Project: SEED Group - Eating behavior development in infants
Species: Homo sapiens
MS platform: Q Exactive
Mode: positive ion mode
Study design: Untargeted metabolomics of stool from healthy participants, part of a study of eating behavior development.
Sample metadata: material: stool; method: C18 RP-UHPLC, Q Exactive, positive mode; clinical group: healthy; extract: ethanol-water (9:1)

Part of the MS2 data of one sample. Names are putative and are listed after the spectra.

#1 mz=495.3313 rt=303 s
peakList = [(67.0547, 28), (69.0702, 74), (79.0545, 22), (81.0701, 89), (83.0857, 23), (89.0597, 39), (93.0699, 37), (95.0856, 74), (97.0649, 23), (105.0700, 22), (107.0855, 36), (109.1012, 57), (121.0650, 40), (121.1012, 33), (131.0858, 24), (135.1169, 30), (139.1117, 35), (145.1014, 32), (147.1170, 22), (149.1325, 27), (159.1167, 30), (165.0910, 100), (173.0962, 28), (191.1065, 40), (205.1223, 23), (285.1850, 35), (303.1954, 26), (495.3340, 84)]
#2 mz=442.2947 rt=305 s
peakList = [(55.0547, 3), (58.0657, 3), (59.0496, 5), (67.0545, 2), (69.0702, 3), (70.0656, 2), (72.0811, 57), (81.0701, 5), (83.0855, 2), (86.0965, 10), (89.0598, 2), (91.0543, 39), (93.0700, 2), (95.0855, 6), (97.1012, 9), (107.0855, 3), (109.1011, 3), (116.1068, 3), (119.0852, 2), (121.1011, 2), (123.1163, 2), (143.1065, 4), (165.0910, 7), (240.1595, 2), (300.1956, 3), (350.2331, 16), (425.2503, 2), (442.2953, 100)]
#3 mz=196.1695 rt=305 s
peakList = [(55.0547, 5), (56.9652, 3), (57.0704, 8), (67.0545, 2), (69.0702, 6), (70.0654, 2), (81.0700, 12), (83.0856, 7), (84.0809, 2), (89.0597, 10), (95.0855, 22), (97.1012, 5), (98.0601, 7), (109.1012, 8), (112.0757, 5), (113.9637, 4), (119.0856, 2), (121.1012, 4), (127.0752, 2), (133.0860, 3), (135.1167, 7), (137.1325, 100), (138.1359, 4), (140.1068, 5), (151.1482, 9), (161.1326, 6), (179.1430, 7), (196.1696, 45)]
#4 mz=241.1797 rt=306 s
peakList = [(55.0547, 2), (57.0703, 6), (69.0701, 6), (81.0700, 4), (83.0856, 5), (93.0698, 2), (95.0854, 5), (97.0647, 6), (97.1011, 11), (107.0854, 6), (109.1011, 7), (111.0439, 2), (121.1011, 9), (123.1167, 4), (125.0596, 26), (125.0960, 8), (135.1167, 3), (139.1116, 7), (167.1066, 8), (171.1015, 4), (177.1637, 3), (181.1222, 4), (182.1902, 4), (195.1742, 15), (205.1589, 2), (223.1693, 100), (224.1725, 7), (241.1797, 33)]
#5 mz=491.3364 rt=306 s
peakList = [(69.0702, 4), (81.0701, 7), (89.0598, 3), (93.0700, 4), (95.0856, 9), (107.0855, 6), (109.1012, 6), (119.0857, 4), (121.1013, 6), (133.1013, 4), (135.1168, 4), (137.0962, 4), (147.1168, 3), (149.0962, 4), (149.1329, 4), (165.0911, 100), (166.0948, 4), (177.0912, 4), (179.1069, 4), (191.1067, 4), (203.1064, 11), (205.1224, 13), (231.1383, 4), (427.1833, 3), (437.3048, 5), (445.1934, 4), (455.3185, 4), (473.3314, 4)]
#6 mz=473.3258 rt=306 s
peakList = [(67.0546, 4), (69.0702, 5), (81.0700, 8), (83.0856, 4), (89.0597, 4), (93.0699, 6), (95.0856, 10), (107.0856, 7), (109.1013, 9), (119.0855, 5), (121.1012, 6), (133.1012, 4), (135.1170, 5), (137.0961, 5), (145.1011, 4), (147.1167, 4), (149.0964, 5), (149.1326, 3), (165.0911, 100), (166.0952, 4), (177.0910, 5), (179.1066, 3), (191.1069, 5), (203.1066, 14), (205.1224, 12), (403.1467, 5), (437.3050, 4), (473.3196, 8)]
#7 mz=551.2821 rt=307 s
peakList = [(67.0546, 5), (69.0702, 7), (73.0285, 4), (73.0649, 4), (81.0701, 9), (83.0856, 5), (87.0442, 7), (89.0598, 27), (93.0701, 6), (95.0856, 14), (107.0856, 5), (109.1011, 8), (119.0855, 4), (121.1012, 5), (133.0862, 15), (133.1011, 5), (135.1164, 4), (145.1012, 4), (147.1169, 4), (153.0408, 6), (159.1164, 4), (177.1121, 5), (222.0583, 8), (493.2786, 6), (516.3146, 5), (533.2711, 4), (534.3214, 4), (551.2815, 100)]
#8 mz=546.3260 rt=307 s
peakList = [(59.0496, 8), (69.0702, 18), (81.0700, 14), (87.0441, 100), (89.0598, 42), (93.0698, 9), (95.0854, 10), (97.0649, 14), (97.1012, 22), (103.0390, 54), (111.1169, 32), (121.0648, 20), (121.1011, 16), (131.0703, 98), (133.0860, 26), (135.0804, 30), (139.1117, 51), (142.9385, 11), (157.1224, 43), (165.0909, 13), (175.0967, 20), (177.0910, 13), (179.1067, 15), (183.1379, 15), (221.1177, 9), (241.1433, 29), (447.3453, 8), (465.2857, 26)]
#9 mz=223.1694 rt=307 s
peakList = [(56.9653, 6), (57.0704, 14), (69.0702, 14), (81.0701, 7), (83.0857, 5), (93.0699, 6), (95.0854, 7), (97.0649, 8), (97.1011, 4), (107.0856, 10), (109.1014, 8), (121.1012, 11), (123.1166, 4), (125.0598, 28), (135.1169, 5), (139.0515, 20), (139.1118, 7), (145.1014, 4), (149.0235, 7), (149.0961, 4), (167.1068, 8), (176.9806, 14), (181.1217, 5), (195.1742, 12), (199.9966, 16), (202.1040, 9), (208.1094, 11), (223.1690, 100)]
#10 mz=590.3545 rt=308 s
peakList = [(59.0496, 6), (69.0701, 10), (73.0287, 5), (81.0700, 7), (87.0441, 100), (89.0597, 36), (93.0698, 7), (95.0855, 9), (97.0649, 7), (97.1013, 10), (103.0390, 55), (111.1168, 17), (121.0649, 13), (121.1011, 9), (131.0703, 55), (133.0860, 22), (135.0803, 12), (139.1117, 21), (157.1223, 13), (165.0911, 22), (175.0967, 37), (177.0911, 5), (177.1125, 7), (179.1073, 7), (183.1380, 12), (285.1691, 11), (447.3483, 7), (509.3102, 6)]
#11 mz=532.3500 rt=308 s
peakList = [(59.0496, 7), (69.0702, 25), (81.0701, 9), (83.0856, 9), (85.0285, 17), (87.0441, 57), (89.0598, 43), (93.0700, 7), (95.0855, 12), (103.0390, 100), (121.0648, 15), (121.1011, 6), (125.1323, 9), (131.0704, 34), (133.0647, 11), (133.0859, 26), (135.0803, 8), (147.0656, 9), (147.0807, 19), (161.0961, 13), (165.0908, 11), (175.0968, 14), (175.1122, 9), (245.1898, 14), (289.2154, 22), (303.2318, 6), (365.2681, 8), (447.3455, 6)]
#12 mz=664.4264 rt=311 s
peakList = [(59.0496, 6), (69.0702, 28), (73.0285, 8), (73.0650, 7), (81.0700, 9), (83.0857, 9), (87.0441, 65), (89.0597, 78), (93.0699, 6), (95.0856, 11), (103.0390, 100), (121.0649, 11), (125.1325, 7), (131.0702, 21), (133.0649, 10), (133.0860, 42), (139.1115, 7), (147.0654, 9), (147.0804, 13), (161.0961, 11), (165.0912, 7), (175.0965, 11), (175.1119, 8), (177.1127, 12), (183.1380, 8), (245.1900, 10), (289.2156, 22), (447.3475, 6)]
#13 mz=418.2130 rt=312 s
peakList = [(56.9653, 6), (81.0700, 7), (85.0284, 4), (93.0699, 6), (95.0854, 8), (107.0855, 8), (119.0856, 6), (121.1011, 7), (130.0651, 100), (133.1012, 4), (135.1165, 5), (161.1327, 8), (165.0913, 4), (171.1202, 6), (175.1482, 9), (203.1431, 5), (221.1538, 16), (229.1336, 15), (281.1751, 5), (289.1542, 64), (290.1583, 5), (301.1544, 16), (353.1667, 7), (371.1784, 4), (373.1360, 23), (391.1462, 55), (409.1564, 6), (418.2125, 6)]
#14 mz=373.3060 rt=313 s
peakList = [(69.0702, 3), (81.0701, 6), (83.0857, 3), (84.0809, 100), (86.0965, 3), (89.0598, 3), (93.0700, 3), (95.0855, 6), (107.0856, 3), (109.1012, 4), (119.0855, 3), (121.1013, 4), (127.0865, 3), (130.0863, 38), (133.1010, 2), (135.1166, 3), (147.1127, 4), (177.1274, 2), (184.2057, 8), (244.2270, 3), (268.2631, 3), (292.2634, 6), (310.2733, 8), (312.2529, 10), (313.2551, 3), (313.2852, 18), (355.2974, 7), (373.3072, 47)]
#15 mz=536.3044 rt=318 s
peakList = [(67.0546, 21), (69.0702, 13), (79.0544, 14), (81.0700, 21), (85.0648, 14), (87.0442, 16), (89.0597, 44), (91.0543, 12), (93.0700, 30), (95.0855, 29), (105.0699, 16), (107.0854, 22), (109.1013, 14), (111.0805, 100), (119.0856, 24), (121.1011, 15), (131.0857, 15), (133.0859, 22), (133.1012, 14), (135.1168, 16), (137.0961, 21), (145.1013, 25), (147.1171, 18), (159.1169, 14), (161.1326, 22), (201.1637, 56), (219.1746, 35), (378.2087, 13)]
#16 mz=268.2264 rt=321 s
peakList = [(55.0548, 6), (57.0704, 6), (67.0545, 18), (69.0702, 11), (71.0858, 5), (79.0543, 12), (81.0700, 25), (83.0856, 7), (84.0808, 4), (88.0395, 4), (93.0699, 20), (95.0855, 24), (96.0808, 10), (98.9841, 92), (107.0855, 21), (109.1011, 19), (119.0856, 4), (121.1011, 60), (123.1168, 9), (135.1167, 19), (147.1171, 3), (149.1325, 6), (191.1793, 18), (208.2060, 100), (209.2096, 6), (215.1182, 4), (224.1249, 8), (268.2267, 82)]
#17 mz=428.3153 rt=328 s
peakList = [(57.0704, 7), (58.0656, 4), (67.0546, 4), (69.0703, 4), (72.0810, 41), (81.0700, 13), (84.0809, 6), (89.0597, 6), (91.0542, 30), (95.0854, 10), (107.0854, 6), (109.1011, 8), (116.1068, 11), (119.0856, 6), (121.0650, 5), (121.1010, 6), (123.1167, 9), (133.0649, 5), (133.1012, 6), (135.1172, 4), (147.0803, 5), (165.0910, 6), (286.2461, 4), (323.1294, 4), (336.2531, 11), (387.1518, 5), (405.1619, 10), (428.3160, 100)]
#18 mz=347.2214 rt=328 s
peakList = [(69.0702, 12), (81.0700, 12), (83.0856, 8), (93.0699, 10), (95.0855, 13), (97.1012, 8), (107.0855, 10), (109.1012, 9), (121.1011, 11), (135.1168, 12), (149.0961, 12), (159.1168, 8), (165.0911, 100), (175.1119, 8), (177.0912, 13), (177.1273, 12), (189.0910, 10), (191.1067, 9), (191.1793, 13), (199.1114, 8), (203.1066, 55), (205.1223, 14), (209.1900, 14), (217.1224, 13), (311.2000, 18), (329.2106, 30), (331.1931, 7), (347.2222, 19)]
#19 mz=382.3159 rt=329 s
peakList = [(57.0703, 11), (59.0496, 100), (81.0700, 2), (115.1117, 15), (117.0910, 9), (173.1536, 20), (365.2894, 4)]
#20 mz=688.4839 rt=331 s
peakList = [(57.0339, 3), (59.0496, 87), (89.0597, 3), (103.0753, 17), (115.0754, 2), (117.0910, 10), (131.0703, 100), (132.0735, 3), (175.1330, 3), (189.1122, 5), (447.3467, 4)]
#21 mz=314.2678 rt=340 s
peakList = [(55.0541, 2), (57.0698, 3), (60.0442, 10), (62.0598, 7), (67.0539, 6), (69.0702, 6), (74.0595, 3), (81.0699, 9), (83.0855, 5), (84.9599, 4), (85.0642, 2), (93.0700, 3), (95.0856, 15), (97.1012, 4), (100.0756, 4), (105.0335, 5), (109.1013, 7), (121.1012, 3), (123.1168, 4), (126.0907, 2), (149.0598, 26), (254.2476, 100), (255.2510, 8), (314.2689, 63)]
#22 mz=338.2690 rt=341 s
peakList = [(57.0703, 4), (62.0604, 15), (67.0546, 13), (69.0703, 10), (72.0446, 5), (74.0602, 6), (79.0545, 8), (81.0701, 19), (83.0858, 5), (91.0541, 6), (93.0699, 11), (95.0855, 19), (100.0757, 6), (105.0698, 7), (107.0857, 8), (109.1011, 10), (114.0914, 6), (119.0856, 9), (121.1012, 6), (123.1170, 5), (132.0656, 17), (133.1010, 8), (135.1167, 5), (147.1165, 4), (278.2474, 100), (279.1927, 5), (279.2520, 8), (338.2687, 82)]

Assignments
1 (495.3313): The ion is C28H47O7+.
Peak assignments: 495.3340 = C28H47O7+ (precursor); 303.1954 = C19H27O3+; 205.1223 = C13H17O2+; 191.1065 = C12H15O2+; 173.0962 = C12H13O+; 165.0910 = C10H13O2+; 159.1167 = C12H15+; 149.1325 = C11H17+; 147.1170 = C11H15+; 145.1014 = C11H13+; 139.1117 = C9H15O+; 135.1169 = C10H15+; 131.0858 = C10H11+; 121.1012 = C9H13+; 121.0650 = C8H9O+; 109.1012 = C8H13+; 107.0855 = C8H11+; 105.0700 = C8H9+; 97.0649 = C6H9O+; 95.0856 = C7H11+; 93.0699 = C7H9+; 83.0857 = C6H11+; 81.0701 = C6H9+; 79.0545 = C6H7+; 69.0702 = C5H9+; 67.0547 = C5H7+
2 (442.2947): Tentative composition C27H40NO4+.
Peak assignments: 442.2953 = C27H40NO4+ (precursor); 350.2331 = C20H32NO4+ (loss of C7H8); 300.1956 = C19H26NO2+; 165.0910 = C10H13O2+; 143.1065 = C8H15O2+; 119.0852 = C9H11+; 116.1068 = C6H14NO+; 109.1011 = C8H13+; 107.0855 = C8H11+; 97.1012 = C7H13+; 95.0855 = C7H11+; 91.0543 = C7H7+; 86.0965 = C5H12N+; 81.0701 = C6H9+; 72.0811 = C4H10N+; 70.0656 = C4H8N+; 69.0702 = C5H9+; 59.0496 = C3H7O+; 58.0657 = C3H8N+; 55.0547 = C4H7+
Candidates for C27H40NO4 [M]+, with the chance of each: CC(C)(CC(C)(C)c1ccc(OCCOCC[N+](C)(C)Cc2ccccc2)cc1)C(=O)O (in silico): 0.12; other: 0.88
3 (196.1695): The ion is C12H22NO+.
Peak assignments: 196.1696 = C12H22NO+ (precursor); 179.1430 = C12H19O+ (loss of NH3); 161.1326 = C12H17+ (loss of H2O + NH3); 151.1482 = C11H19+ (loss of CH3NO); 140.1068 = C8H14NO+ (loss of C4H8); 137.1325 = C10H17+ (loss of C2H5NO); 135.1167 = C10H15+ (loss of C2H7NO); 121.1012 = C9H13+ (loss of C3H9NO); 112.0757 = C6H10NO+ (loss of C6H12); 109.1012 = C8H13+ (loss of C4H9NO); 98.0601 = C5H8NO+ (loss of C7H14); 97.1012 = C7H13+ (loss of C5H9NO); 95.0855 = C7H11+; 83.0856 = C6H11+; 81.0700 = C6H9+; 69.0702 = C5H9+; 57.0704 = C4H9+; 55.0547 = C4H7+
4 (241.1797): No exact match. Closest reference: FA 14:1 ([M+H-H2O]+ 209.1900), shifted by +31.9898 (+O2). Ion formula C14H25O3+. The scaffold is a hypothesis.
Peak assignments: 241.1797 = C14H25O3+ (precursor); 223.1693 = C14H23O2+ (loss of H2O); 181.1222 = C11H17O2+ (loss of C3H8O); 171.1015 = C9H15O3+ (loss of C5H10); 167.1066 = C10H15O2+ (loss of C4H10O); 139.1116 = C9H15O+; 135.1167 = C10H15+; 125.0960 = C8H13O+; 125.0596 = C7H9O2+; 123.1167 = C9H15+; 121.1011 = C9H13+; 111.0439 = C6H7O2+; 109.1011 = C8H13+; 107.0854 = C8H11+; 97.1011 = C7H13+; 97.0647 = C6H9O+; 95.0854 = C7H11+; 93.0698 = C7H9+; 83.0856 = C6H11+; 81.0700 = C6H9+
5 (491.3364): The ion is C29H47O6+. Another ion of the same compound would help confirm this.
Peak assignments: 437.3048 = C29H41O3+ (loss of 3 H2O); 205.1224 = C13H17O2+; 203.1064 = C13H15O2+; 191.1067 = C12H15O2+; 179.1069 = C11H15O2+; 177.0912 = C11H13O2+; 165.0911 = C10H13O2+; 149.0962 = C10H13O+; 137.0962 = C9H13O+; 135.1168 = C10H15+; 121.1013 = C9H13+; 109.1012 = C8H13+; 107.0855 = C8H11+; 95.0856 = C7H11+; 93.0700 = C7H9+; 81.0701 = C6H9+
6 (473.3258): The ion is C29H45O5+.
Peak assignments: 205.1224 = C13H17O2+; 203.1066 = C13H15O2+; 191.1069 = C12H15O2+; 177.0910 = C11H13O2+; 165.0911 = C10H13O2+; 149.0964 = C10H13O+; 137.0961 = C9H13O+; 135.1170 = C10H15+; 121.1012 = C9H13+; 119.0855 = C9H11+; 109.1013 = C8H13+; 107.0856 = C8H11+; 95.0856 = C7H11+; 93.0699 = C7H9+; 81.0700 = C6H9+; 69.0702 = C5H9+
7 (551.2821): Likely formula C27H44O10 ([M+Na]+, ion C27H44NaO10+). Another ion of the same compound would help confirm this.
Peak assignments: 551.2815 = C27H44NaO10+ (precursor); 533.2711 = C27H42NaO9+ (loss of H2O); 177.1121 = C8H17O4+; 159.1164 = C12H15+; 147.1169 = C11H15+; 145.1012 = C11H13+; 135.1164 = C10H15+; 121.1012 = C9H13+; 119.0855 = C9H11+; 109.1011 = C8H13+; 107.0856 = C8H11+; 95.0856 = C7H11+; 93.0701 = C7H9+; 89.0598 = C4H9O2+; 87.0442 = C4H7O2+; 83.0856 = C6H11+; 81.0701 = C6H9+; 73.0649 = C4H9O+; 73.0285 = C3H5O2+; 69.0702 = C5H9+; 67.0546 = C5H7+
8 (546.3260): Likely formula C27H44O10 ([M+NH4]+, ion C27H48NO10+).
Peak assignments: 465.2857 = C26H41O7+ (loss of CH7NO3); 241.1433 = C13H21O4+; 221.1177 = C13H17O3+; 183.1379 = C11H19O2+; 179.1067 = C11H15O2+; 177.0910 = C11H13O2+; 175.0967 = C8H15O4+; 165.0909 = C10H13O2+; 157.1224 = C9H17O2+; 139.1117 = C9H15O+; 135.0804 = C9H11O+; 131.0703 = C6H11O3+; 121.1011 = C9H13+; 121.0648 = C8H9O+; 111.1169 = C8H15+; 103.0390 = C4H7O3+; 97.1012 = C7H13+; 97.0649 = C6H9O+; 95.0854 = C7H11+; 93.0698 = C7H9+; 89.0598 = C4H9O2+; 87.0441 = C4H7O2+; 81.0700 = C6H9+; 69.0702 = C5H9+; 59.0496 = C3H7O+
9 (223.1694): The ion is C14H23O2+.
Peak assignments: 223.1690 = C14H23O2+ (precursor); 195.1742 = C13H23O+ (loss of CO); 181.1217 = C11H17O2+ (loss of C3H6); 167.1068 = C10H15O2+ (loss of C4H8); 149.0961 = C10H13O+ (loss of C4H10O); 145.1014 = C11H13+ (loss of C3H10O2); 139.1118 = C9H15O+ (loss of C5H8O); 135.1169 = C10H15+ (loss of C4H8O2); 125.0598 = C7H9O2+ (loss of C7H14); 123.1166 = C9H15+; 121.1012 = C9H13+; 109.1014 = C8H13+; 107.0856 = C8H11+; 97.1011 = C7H13+; 97.0649 = C6H9O+; 95.0854 = C7H11+; 93.0699 = C7H9+; 83.0857 = C6H11+; 81.0701 = C6H9+; 69.0702 = C5H9+; 57.0704 = C4H9+
10 (590.3545): Likely formula C29H48O11 ([M+NH4]+, ion C29H52NO11+).
Peak assignments: 509.3102 = C28H45O8+ (loss of CH7NO3); 447.3483 = C28H47O4+; 285.1691 = C15H25O5+; 183.1380 = C11H19O2+; 179.1073 = C11H15O2+; 177.1125 = C8H17O4+; 177.0911 = C11H13O2+; 175.0967 = C8H15O4+; 165.0911 = C10H13O2+; 157.1223 = C9H17O2+; 139.1117 = C9H15O+; 135.0803 = C9H11O+; 131.0703 = C6H11O3+; 121.1011 = C9H13+; 121.0649 = C8H9O+; 111.1168 = C8H15+; 103.0390 = C4H7O3+; 97.1013 = C7H13+; 97.0649 = C6H9O+; 95.0855 = C7H11+; 93.0698 = C7H9+; 89.0597 = C4H9O2+; 87.0441 = C4H7O2+; 81.0700 = C6H9+; 73.0287 = C3H5O2+; 69.0701 = C5H9+; 59.0496 = C3H7O+
11 (532.3500): Likely formula C27H46O9 ([M+NH4]+, ion C27H50NO9+). Likely class: Benzene and substituted derivatives.
Peak assignments: 365.2681 = C22H37O4+; 289.2154 = C19H29O2+; 245.1898 = C17H25O+; 175.1122 = C12H15O+; 175.0968 = C8H15O4+; 165.0908 = C10H13O2+; 161.0961 = C11H13O+; 147.0807 = C10H11O+; 147.0656 = C6H11O4+; 135.0803 = C9H11O+; 133.0647 = C9H9O+; 131.0704 = C6H11O3+; 125.1323 = C9H17+; 121.1011 = C9H13+; 121.0648 = C8H9O+; 103.0390 = C4H7O3+; 95.0855 = C7H11+; 93.0700 = C7H9+; 89.0598 = C4H9O2+; 87.0441 = C4H7O2+; 85.0285 = C4H5O2+; 83.0856 = C6H11+; 81.0701 = C6H9+; 69.0702 = C5H9+; 59.0496 = C3H7O+
12 (664.4264): Likely formula C33H58O12 ([M+NH4]+, ion C33H62NO12+). Likely class: Benzene and substituted derivatives.
Peak assignments: 289.2156 = C19H29O2+; 245.1900 = C17H25O+; 183.1380 = C11H19O2+; 177.1127 = C8H17O4+; 175.1119 = C12H15O+; 175.0965 = C8H15O4+; 165.0912 = C10H13O2+; 161.0961 = C11H13O+; 147.0804 = C10H11O+; 147.0654 = C6H11O4+; 139.1115 = C9H15O+; 133.0649 = C9H9O+; 131.0702 = C6H11O3+; 125.1325 = C9H17+; 121.0649 = C8H9O+; 103.0390 = C4H7O3+; 95.0856 = C7H11+; 93.0699 = C7H9+; 89.0597 = C4H9O2+; 87.0441 = C4H7O2+; 83.0857 = C6H11+; 81.0700 = C6H9+; 73.0650 = C4H9O+; 73.0285 = C3H5O2+; 69.0702 = C5H9+; 59.0496 = C3H7O+
13 (418.2130): Likely formula C25H27N3O3 ([M+H]+, ion C25H28N3O3+).
Peak assignments: 418.2125 = C25H28N3O3+ (precursor); 353.1667 = C24H21N2O+ (loss of CH7NO2); 301.1544 = C17H21N2O3+; 289.1542 = C16H21N2O3+; 229.1336 = C14H17N2O+; 221.1538 = C14H21O2+; 203.1431 = C14H19O+; 175.1482 = C13H19+; 165.0913 = C10H13O2+; 161.1327 = C12H17+; 135.1165 = C10H15+; 130.0651 = C9H8N+; 121.1011 = C9H13+; 119.0856 = C9H11+; 107.0855 = C8H11+; 95.0854 = C7H11+; 93.0699 = C7H9+; 85.0284 = C4H5O2+; 81.0700 = C6H9+
14 (373.3060): Likely formula C20H40N2O4 ([M+H]+, ion C20H41N2O4+).
Peak assignments: 373.3072 = C20H41N2O4+ (precursor); 355.2974 = C20H39N2O3+ (loss of H2O); 313.2852 = C18H37N2O2+ (loss of C2H4O2); 312.2529 = C18H34NO3+ (loss of C2H7NO); 310.2733 = C19H36NO2+ (loss of CH5NO2); 292.2634 = C19H34NO+ (loss of CH7NO3); 184.2057 = C12H26N+; 147.1127 = C6H15N2O2+; 130.0863 = C6H12NO2+; 95.0855 = C7H11+; 84.0809 = C5H10N+; 81.0701 = C6H9+
15 (536.3044): Likely formula C25H42O11 ([M+NH4]+, ion C25H46NO11+).
Peak assignments: 219.1746 = C15H23O+; 201.1637 = C15H21+; 161.1326 = C12H17+; 159.1169 = C12H15+; 147.1171 = C11H15+; 145.1013 = C11H13+; 137.0961 = C9H13O+; 135.1168 = C10H15+; 131.0857 = C10H11+; 121.1011 = C9H13+; 119.0856 = C9H11+; 111.0805 = C7H11O+; 109.1013 = C8H13+; 107.0854 = C8H11+; 105.0699 = C8H9+; 95.0855 = C7H11+; 93.0700 = C7H9+; 91.0543 = C7H7+; 89.0597 = C4H9O2+; 87.0442 = C4H7O2+; 85.0648 = C5H9O+; 81.0700 = C6H9+; 79.0544 = C6H7+; 69.0702 = C5H9+; 67.0546 = C5H7+
16 (268.2264): The ion is C16H30NO2+.
Peak assignments: 268.2267 = C16H30NO2+ (precursor); 208.2060 = C14H26N+ (loss of C2H4O2); 191.1793 = C14H23+ (loss of C2H7NO2); 149.1325 = C11H17+; 135.1167 = C10H15+; 123.1168 = C9H15+; 121.1011 = C9H13+; 109.1011 = C8H13+; 107.0855 = C8H11+; 96.0808 = C6H10N+; 95.0855 = C7H11+; 93.0699 = C7H9+; 84.0808 = C5H10N+; 83.0856 = C6H11+; 81.0700 = C6H9+; 79.0543 = C6H7+; 71.0858 = C5H11+; 69.0702 = C5H9+; 67.0545 = C5H7+; 57.0704 = C4H9+; 55.0548 = C4H7+
17 (428.3153): The ion is C27H42NO3+.
Peak assignments: 428.3160 = C27H42NO3+ (precursor); 336.2531 = C20H34NO3+ (loss of C7H8); 165.0910 = C10H13O2+; 147.0803 = C10H11O+; 135.1172 = C10H15+; 133.0649 = C9H9O+; 123.1167 = C9H15+; 121.1010 = C9H13+; 121.0650 = C8H9O+; 119.0856 = C9H11+; 116.1068 = C6H14NO+; 109.1011 = C8H13+; 107.0854 = C8H11+; 95.0854 = C7H11+; 91.0542 = C7H7+; 84.0809 = C5H10N+; 81.0700 = C6H9+; 72.0810 = C4H10N+; 69.0703 = C5H9+; 67.0546 = C5H7+; 58.0656 = C3H8N+; 57.0704 = C4H9+
18 (347.2214): Likely formula C21H30O4 ([M+H]+, ion C21H31O4+).
Peak assignments: 347.2222 = C21H31O4+ (precursor); 329.2106 = C21H29O3+ (loss of H2O); 311.2000 = C21H27O2+ (loss of 2 H2O); 217.1224 = C14H17O2+; 209.1900 = C14H25O+; 205.1223 = C13H17O2+; 203.1066 = C13H15O2+; 199.1114 = C14H15O+; 191.1793 = C14H23+; 191.1067 = C12H15O2+; 189.0910 = C12H13O2+; 177.1273 = C12H17O+; 177.0912 = C11H13O2+; 175.1119 = C12H15O+; 165.0911 = C10H13O2+; 159.1168 = C12H15+; 149.0961 = C10H13O+; 135.1168 = C10H15+; 121.1011 = C9H13+; 109.1012 = C8H13+; 107.0855 = C8H11+; 97.1012 = C7H13+; 95.0855 = C7H11+; 93.0699 = C7H9+; 83.0856 = C6H11+; 81.0700 = C6H9+; 69.0702 = C5H9+
Candidates for C21H30O4 [M+H]+, with the chance of each: Cc1c(C)c2c(c(C)c1O)C=CC(C)(CCCC(C)CCC(=O)O)O2 (in silico): 0.13; other: 0.87
19 (382.3159): Likely formula C19H40O6 ([M+NH4]+, ion C19H44NO6+).
Peak assignments: 173.1536 = C10H21O2+; 117.0910 = C6H13O2+; 115.1117 = C7H15O+; 59.0496 = C3H7O+; 57.0703 = C4H9+
Candidates for C19H40O6 [M+NH4]+, with the chance of each: 5,8,11,14-tetramethyl-4,7,10,13,16-pentaoxaicosan-2-ol, CCCCOCC(C)OCC(C)OCC(C)OCC(C)OCC(C)O: 0.21; CCCCOC(C)COC(C)COC(C)COC(C)COC(C)CO: 0.10; CC(C)COC(C)COC(C)COC(C)COC(C)COC(C)CO: 0.06; other: 0.63
20 (688.4839): Likely formula C33H66O13 ([M+NH4]+, ion C33H70NO13+). Likely class: Organooxygen compounds.
Peak assignments: 189.1122 = C9H17O4+; 131.0703 = C6H11O3+; 117.0910 = C6H13O2+; 103.0753 = C5H11O2+; 59.0496 = C3H7O+
Candidates for C33H66O13 [M+NH4]+, with the chance of each: CC(O)COC(C)COC(C)COC(C)COC(C)COC(C)COC(C)COC(C)COC(C)COC(C)COC(C)C(=O)O (in silico): 0.10; CC(O)COC(C)COC(C)COC(C)COC(C)COC(C)COC(C)COC(C)COC(C)COC(C)COCCC(=O)O: 0.08; other: 0.82
21 (314.2678): The ion is C18H36NO3+.
Peak assignments: 314.2689 = C18H36NO3+ (precursor); 254.2476 = C16H32NO+ (loss of C2H4O2); 109.1013 = C8H13+; 105.0335 = C7H5O+; 95.0856 = C7H11+; 83.0855 = C6H11+; 81.0699 = C6H9+; 69.0702 = C5H9+; 67.0539 = C5H7+; 62.0598 = C2H8NO+; 60.0442 = C2H6NO+
22 (338.2690): The ion is C20H36NO3+.
Peak assignments: 338.2687 = C20H36NO3+ (precursor); 278.2474 = C18H32NO+ (loss of C2H4O2); 147.1165 = C11H15+; 135.1167 = C10H15+; 132.0656 = C5H10NO3+; 123.1170 = C9H15+; 121.1012 = C9H13+; 119.0856 = C9H11+; 114.0914 = C6H12NO+; 109.1011 = C8H13+; 107.0857 = C8H11+; 105.0698 = C8H9+; 100.0757 = C5H10NO+; 95.0855 = C7H11+; 93.0699 = C7H9+; 91.0541 = C7H7+; 83.0858 = C6H11+; 81.0701 = C6H9+; 79.0545 = C6H7+; 74.0602 = C3H8NO+; 72.0446 = C3H6NO+; 69.0703 = C5H9+; 67.0546 = C5H7+; 62.0604 = C2H8NO+; 57.0703 = C4H9+
